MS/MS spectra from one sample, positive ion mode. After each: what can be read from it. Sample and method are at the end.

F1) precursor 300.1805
81.0706  12 (C6H9+); 86.0606  67 (C4H8NO+); 112.0761  12 (C6H10NO+);
123.1170  100 (C9H15+); 124.1218  11; 168.1383  32 (C10H18NO+)
Which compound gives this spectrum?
Composition C15H26NO5+; not identified further. Estimated probability 1.00. Retention time: 219 s.

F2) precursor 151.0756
91.0547  12 (C7H7+ (loss of C2H4O2)); 105.0703  13 (C8H9+ (loss of CH2O2)); 107.0859  100 (C8H11+ (loss of CO2));
108.0892  11; 109.0651  8 (C7H9O+ (loss of C2H2O)); 133.0649  6 (C9H9O+ (loss of H2O));
151.0753  10 (C9H11O2+ (precursor))
Identity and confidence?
Likely formula C9H10O2 ([M+H]+, ion C9H11O2+). Likely class: Benzene and substituted derivatives. Estimated probability 0.99. Retention time: 222 s.
Possible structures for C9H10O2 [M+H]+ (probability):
3,4-Dimethylbenzoic acid, Cc1ccc(C(=O)O)cc1C (0.23)
Hydrocinnamic acid, O=C(O)CCc1ccccc1 (0.09)
3,5-dimethylbenzoic acid, Cc1cc(C)cc(C(=O)O)c1 (0.08)
2,3-dimethylbenzoic acid, Cc1cccc(C(=O)O)c1C (0.07)
2,4-dimethylbenzoic acid, Cc1ccc(C(=O)O)c(C)c1 (0.05)
other (0.48)

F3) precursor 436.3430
123.1179  6 (C9H15+); 149.0254  76; 150.0278  6;
167.0360  17; 195.1400  6; 298.2013  35 (C16H28NO4+);
338.1947  6; 338.2320  100 (C19H32NO4+ (loss of C7H14))
Which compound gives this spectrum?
Composition C26H46NO4+; not identified further. Likely class: Benzene and substituted derivatives. Estimated probability 0.94. Retention time: 223 s.

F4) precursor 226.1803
81.0705  27 (C6H9+); 83.0861  23 (C6H11+); 90.9771  59;
93.0703  11 (C7H9+); 95.0859  23 (C7H11+); 97.0652  10 (C6H9O+);
97.1016  15 (C7H13+); 100.0762  7 (C5H10NO+); 107.0860  21 (C8H11+);
109.1016  11 (C8H13+); 111.0808  8 (C7H11O+); 121.1013  20 (C9H13+);
125.0962  7 (C8H13O+); 158.9664  8; 163.1480  34 (C12H19+ (loss of CH5NO2));
173.1350  11; 180.1746  68 (C12H22N+ (loss of CH2O2)); 181.1604  10 (C12H21O+ (loss of CH3NO));
181.1805  12; 198.1854  9 (C12H24NO+ (loss of CO)); 208.1698  7 (C13H22NO+ (loss of H2O));
226.1799  100 (C13H24NO2+ (precursor))
Which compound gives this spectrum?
Composition C13H24NO2+; not identified further. Estimated probability 1.00. Retention time: 224 s.
Possible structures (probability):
13-amino-13-oxotridecanoic acid, NC(=O)CCCCCCCCCCCC(=O)O as [M+H-H2O]+ (in silico) (0.09)
azacyclotetradecane-2,14-dione, O=C1CCCCCCCCCCCC(=O)N1 as [M+H]+ (0.03)
12-(methylamino)-12-oxododecanoic acid, CNC(=O)CCCCCCCCCCC(=O)O as [M+H-H2O]+ (0.03)
other (0.85)

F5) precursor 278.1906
84.0813  9 (C5H10N+); 91.0547  38 (C7H7+ benzyl/tropylium); 92.0580  3;
105.0702  32 (C8H9+); 106.0735  3; 117.0700  30 (C9H9+);
118.0734  4; 129.0699  3 (C10H9+); 155.0854  9 (C12H11+);
178.0775  3; 179.0852  4 (C14H11+ (loss of C6H13N)); 191.0853  17 (C15H11+ (loss of C5H13N));
192.0891  4; 204.0931  2; 205.1010  7 (C16H13+ (loss of C4H11N));
218.1088  8 (C17H14+•); 233.1322  45 (C18H17+ (loss of C2H7N)); 234.1356  11;
278.1900  100 (C20H24N+ (precursor))
Best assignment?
[M+H]+ of Amitriptyline (C20H23N); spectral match. CN(C)CCC=C1c2ccccc2CCc2ccccc21. (Benzenoids / Dibenzocycloheptenes). Retention time: 225 s.

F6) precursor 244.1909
81.0705  9 (C6H9+); 83.0861  8 (C6H11+); 95.0860  6 (C7H11+);
97.1016  6 (C7H13+); 107.0859  7 (C8H11+); 121.1029  5;
163.1481  16 (C12H19+ (loss of CH7NO3)); 173.1350  4; 180.1746  29 (C12H22N+ (loss of CH2O2 + H2O));
181.1612  6; 198.1852  5 (C12H24NO+ (loss of CH2O2)); 208.1693  5 (C13H22NO+ (loss of 2 H2O));
226.1801  100 (C13H24NO2+ (loss of H2O)); 227.1835  19
Best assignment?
Likely formula C13H25NO3 ([M+H]+, ion C13H26NO3+). Likely class: Fatty Acyls. Estimated probability 0.97. Retention time: 225 s.
Possible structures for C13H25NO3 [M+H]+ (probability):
13-amino-13-oxotridecanoic acid, NC(=O)CCCCCCCCCCCC(=O)O (in silico) (0.21)
other (0.79)

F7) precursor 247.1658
88.0770  4; 124.0871  100 (C6H10N3+); 125.0908  8;
148.0886  4
Identity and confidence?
Composition C12H19N6+; not identified further. Estimated probability 0.97. Retention time: 226 s.

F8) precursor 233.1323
91.0547  38 (C7H7+); 92.0580  3; 99.9873  2;
105.0702  21 (C8H9+); 106.0736  2; 117.0700  14 (C9H9+);
117.9978  2; 118.0737  2; 129.0699  2 (C10H9+);
155.0854  9 (C12H11+ (loss of C6H6)); 178.0776  3; 179.0850  2 (C14H11+ (loss of C4H6));
191.0854  12 (C15H11+ (loss of C3H6)); 192.0906  3; 203.0853  3 (C16H11+ (loss of C2H6));
204.0932  5 (C16H12+•); 205.1010  12 (C16H13+ (loss of C2H4)); 206.1075  2;
218.1088  13 (C17H14+•); 219.1126  3; 233.1323  100 (C18H17+ (precursor))
What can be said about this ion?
Composition C18H17+; not identified further. Estimated probability 1.00. Retention time: 227 s.

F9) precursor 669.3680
91.0547  8 (C7H7+); 105.0703  7 (C8H9+); 117.0701  7 (C9H9+);
233.1323  16; 278.1900  100; 279.1935  24
What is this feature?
Composition C42H50N2NaO4+; not identified further. Estimated probability 0.91. Retention time: 228 s.
Possible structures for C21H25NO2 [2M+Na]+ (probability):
CN(C)CCCC1(OC=O)c2ccccc2CCc2ccccc21 (in silico) (0.15)
other (0.85)

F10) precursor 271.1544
90.0560  6; 95.0870  14; 109.1026  7 (C8H13+);
111.0817  5 (C7H11O+); 123.0816  6 (C8H11O+); 125.0976  20 (C8H13O+);
137.0970  8 (C9H13O+); 140.1086  13; 153.0910  48 (C9H13O2+);
167.1077  12 (C10H15O2+); 169.0859  100 (C9H13O3+); 170.0905  6;
179.0727  16; 192.9119  10; 195.1406  5;
197.0807  90 (C10H13O4+ (loss of C4H10O)); 198.0870  14; 210.9230  7;
225.1480  22 (C13H21O3+ (loss of CH2O2)); 230.1419  6; 248.9044  7;
271.1528  35 (C14H23O5+ (precursor))
Identity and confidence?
Likely formula C14H22O5 ([M+H]+, ion C14H23O5+). Estimated probability 0.95. Retention time: 231 s.

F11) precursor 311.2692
96.0811  4 (C6H10N+); 113.1076  7 (C6H13N2+); 114.0916  19 (C6H12NO+);
115.0755  3 (C6H11O2+); 180.1741  3 (C12H22N+); 197.2012  17 (C12H25N2+);
198.1856  11 (C12H24NO+); 198.2047  2; 293.2585  57 (C18H33N2O+ (loss of H2O));
294.2640  13; 311.2690  100 (C18H35N2O2+ (precursor))
What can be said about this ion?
Composition C18H35N2O2+; not identified further. Estimated probability 0.97. Retention time: 233 s.
Possible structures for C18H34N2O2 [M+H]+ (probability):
1,8-diazacycloicosane-2,9-dione, O=C1CCCCCCCCCCCNC(=O)CCCCCN1 (0.43)
other (0.57)

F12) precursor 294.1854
90.9771  7; 91.0547  50 (C7H7+); 92.0580  5;
105.0702  37 (C8H9+); 117.0701  38 (C9H9+); 118.0735  5;
155.0854  13 (C12H11+); 191.0854  20 (C15H11+); 205.1009  9 (C16H13+ (loss of C4H11NO));
218.1090  10 (C17H14+•); 233.1323  100 (C18H17+ (loss of C2H7NO)); 234.1357  25;
294.1851  34 (C20H24NO+ (precursor))
Annotation?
Composition C20H24NO+; not identified further. Likely class: Dibenzocycloheptenes. Estimated probability 1.00. Retention time: 234 s.

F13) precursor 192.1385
100.0761  6 (C5H10NO+ (loss of C7H8)); 119.0494  100 (C8H7O+ (loss of C4H11N)); 120.0526  9;
133.0649  5 (C9H9O+ (loss of C3H9N)); 135.0441  14; 192.1382  83 (C12H18NO+ (precursor))
Identity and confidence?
Composition C12H18NO+; not identified further. Likely class: Benzene and substituted derivatives. Estimated probability 1.00. Retention time: 235 s.

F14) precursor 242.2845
81.0710  1; 83.0866  1 (C6H11+); 95.0864  1;
100.1136  1; 102.0924  1; 107.0867  1;
142.1590  11 (C9H20N+); 143.1641  1; 163.1492  1;
180.1766  1; 184.2059  3 (C12H26N+ (loss of C4H10)); 186.2213  5 (C12H28N+ (loss of C4H8));
226.1799  4; 242.2840  100 (C16H36N+ (precursor))
What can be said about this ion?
Tetrabutylammonium, CCCC[N+](CCCC)(CCCC)CCCC; C16H36N, [M]+. No standard was run. Likely class: Organonitrogen compounds. Estimated probability 0.96. Retention time: 236 s.
Possible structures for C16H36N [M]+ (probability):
Tetrabutylammonium, CCCC[N+](CCCC)(CCCC)CCCC (0.96)
other (0.04)

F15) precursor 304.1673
90.9780  10; 175.0154  100 (C6H8O4P+); 231.0572  4;
231.0778  67 (C10H16O4P+ (loss of C4H11N)); 232.0846  11; 287.1445  10
What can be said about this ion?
Likely formula C14H23O4P ([M+NH4]+, ion C14H27NO4P+). Estimated probability 0.96. Retention time: 239 s.
Possible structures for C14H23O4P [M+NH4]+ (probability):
dibutyl phenyl phosphate, CCCCOP(=O)(OCCCC)Oc1ccccc1 (0.10)
(2,4-ditert-butylphenyl) dihydrogen phosphate, CC(C)(C)c1ccc(OP(=O)(O)O)c(C(C)(C)C)c1 (0.09)
(3,5-ditert-butylphenyl) dihydrogen phosphate, CC(C)(C)c1cc(OP(=O)(O)O)cc(C(C)(C)C)c1 (0.05)
other (0.76)

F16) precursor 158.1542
102.0918  37 (C5H12NO+ (loss of C4H8)); 103.0949  2; 125.0027  3;
128.9508  4; 135.9454  2; 146.9613  2;
158.1540  100 (C9H20NO+ (precursor))
Which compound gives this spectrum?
Likely formula C9H19NO ([M+H]+, ion C9H20NO+). Estimated probability 0.97. Retention time: 243 s.

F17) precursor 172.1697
83.0867  2 (C6H11+ (loss of C4H11NO)); 89.0715  5; 100.1125  7 (C6H14N+ (loss of C4H8O));
107.9518  2; 109.1027  1; 116.1073  18 (C6H14NO+ (loss of C4H8));
117.1116  1; 122.0195  4; 125.9627  2;
127.0756  4; 128.1440  3 (C8H18N+ (loss of C2H4O)); 130.0626  1;
130.1592  14 (C8H20N+ (loss of C2H2O)); 130.9666  3; 131.1639  2;
132.0055  2; 148.9772  11; 149.9422  3;
150.0142  8; 172.1696  100 (C10H22NO+ (precursor))
Annotation?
Likely formula C10H21NO ([M+H]+, ion C10H22NO+). Estimated probability 0.95. Retention time: 249 s.

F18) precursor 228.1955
81.0705  39 (C6H9+); 83.0861  37 (C6H11+); 85.0663  8;
93.0704  12 (C7H9+); 95.0861  100 (C7H11+); 97.0663  10;
97.1017  24 (C7H13+); 107.0870  8 (C8H11+); 109.1016  65 (C8H13+);
111.0807  13 (C7H11O+); 119.0858  19 (C9H11+); 123.1184  8;
133.1015  22 (C10H13+ (loss of C3H13NO2)); 135.1185  8; 147.1187  8;
151.1485  11 (C11H19+ (loss of C2H7NO2)); 175.1482  67 (C13H19+ (loss of 2 H2O + NH3)); 176.1542  8;
193.1588  34 (C13H21O+ (loss of H2O + NH3)); 211.1724  13; 212.0684  10;
228.1980  15 (C13H26NO2+ (precursor))
Identity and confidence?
Composition C13H26NO2+; not identified further. Likely class: Fatty Acyls. Estimated probability 1.00. Retention time: 251 s.

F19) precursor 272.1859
109.1015  7 (C8H13+); 139.0753  6 (C8H11O2+); 149.1326  5 (C11H17+);
151.1480  5 (C11H19+); 195.1380  100 (C12H19O2+ (loss of C2H7NO2)); 196.1413  16;
255.1589  52 (C14H23O4+ (loss of NH3)); 256.1624  10
What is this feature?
Composition C14H26NO4+; not identified further. Estimated probability 1.00. Retention time: 253 s.

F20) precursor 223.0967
149.0233  100 (C8H5O3+ (loss of C4H10O)); 150.0267  12; 155.9746  5;
177.0546  21 (C10H9O3+ (loss of C2H6O))
Identity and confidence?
Diethyl phthalate, CCOC(=O)c1ccccc1C(=O)OCC; C12H14O4, [M+H]+. No standard was run. Likely class: Benzene and substituted derivatives. Estimated probability 0.92. Retention time: 265 s.
Possible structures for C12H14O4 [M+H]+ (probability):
Diethyl phthalate, CCOC(=O)c1ccccc1C(=O)OCC (0.92)
other (0.08)

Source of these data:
Listed for the study as a whole: Homo sapiens, environmental samples
Mass spectrometer: Orbitrap (Q-Exactive)
Study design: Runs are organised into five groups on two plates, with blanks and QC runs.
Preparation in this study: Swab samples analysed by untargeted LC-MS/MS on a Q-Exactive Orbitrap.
Material: swab
